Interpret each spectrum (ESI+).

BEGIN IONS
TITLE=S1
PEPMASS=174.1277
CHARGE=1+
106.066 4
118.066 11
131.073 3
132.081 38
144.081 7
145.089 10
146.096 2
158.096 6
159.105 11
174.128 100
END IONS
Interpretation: Level 2: 2,2,4-Trimethyl-1,2-dihydroquinoline | C12H15N | [M+H]+ | CC1(C)C=C(C)c2ccccc2N1. Compound class: Quinolines and derivatives. Observed at 763 s. Collision energy 30.
Fragment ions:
118.066 = C8H8N+ (C4H8 lost)
132.081 = C9H10N+ (C3H6 lost)
144.081 = C10H10N+ (C2H6 lost)
145.089 = C10H11N+•
158.096 = C11H12N+ (CH4 lost)
159.105 = C11H13N+•
174.128 = precursor

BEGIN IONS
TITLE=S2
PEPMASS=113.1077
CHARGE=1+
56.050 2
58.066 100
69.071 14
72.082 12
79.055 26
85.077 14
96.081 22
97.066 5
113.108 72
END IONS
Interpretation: Ion C6H13N2+, likely [M+H]+ of C6H12N2; structure open. Observed at 763 s. Collision energy 30.
Fragment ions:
58.066 = C3H8N+ (C3H5N lost)
69.071 = C5H9+ (CH4N2 lost)
72.082 = C4H10N+ (C2H3N lost)
85.077 = C4H9N2+ (C2H4 lost)
96.081 = C6H10N+ (NH3 lost)
113.108 = precursor

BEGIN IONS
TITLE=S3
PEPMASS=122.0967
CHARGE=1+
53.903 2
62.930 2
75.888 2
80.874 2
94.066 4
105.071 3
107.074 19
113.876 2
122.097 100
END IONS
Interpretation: Ion C8H12N+, likely [M+H]+ of C8H11N; structure open. Observed at 764 s. Collision energy 30.
Fragment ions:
94.066 = C6H8N+ (C2H4 lost)
105.071 = C8H9+ (NH3 lost)
107.074 = C7H9N+•
122.097 = precursor
Structure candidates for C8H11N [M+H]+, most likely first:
3,5-Xylidine, Cc1cc(C)cc(N)c1: 0.28
N,N-Dimethylaniline, CN(C)c1ccccc1: 0.10
2,5-Xylidine, Cc1ccc(C)c(N)c1: 0.09
none of these: 0.53

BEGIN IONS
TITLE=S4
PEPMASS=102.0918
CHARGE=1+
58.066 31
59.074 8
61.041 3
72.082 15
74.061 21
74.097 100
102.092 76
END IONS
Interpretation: Ion formula C5H12NO+; adduct and structure open. Observed at 764 s. Collision energy 30.
Fragment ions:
58.066 = C3H8N+ (C2H4O lost)
72.082 = C4H10N+ (CH2O lost)
74.061 = C3H8NO+ (C2H4 lost)
74.097 = C4H12N+ (CO lost)
102.092 = precursor

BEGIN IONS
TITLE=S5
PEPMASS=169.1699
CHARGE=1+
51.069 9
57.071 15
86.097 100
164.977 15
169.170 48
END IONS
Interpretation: Ion formula C10H21N2+; adduct and structure open. Observed at 767 s. Collision energy 30.
Fragment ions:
57.071 = C4H9+
86.097 = C5H12N+ (C5H9N lost)
169.170 = precursor

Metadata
Species: Homo sapiens
Acquired on: Thermo Q Exactive Orbitrap
Method: positive mode, reversed phase
Material: cultured cells
Time: 24 h
Strain: 5637 bladder cancer cell line
Sample metadata: chromatography: Reversed phase; Acquity UPLC HSS T3 (150 x 2.1mm,1.8um); treatment: Hypoxia plus glucose restriction
Study: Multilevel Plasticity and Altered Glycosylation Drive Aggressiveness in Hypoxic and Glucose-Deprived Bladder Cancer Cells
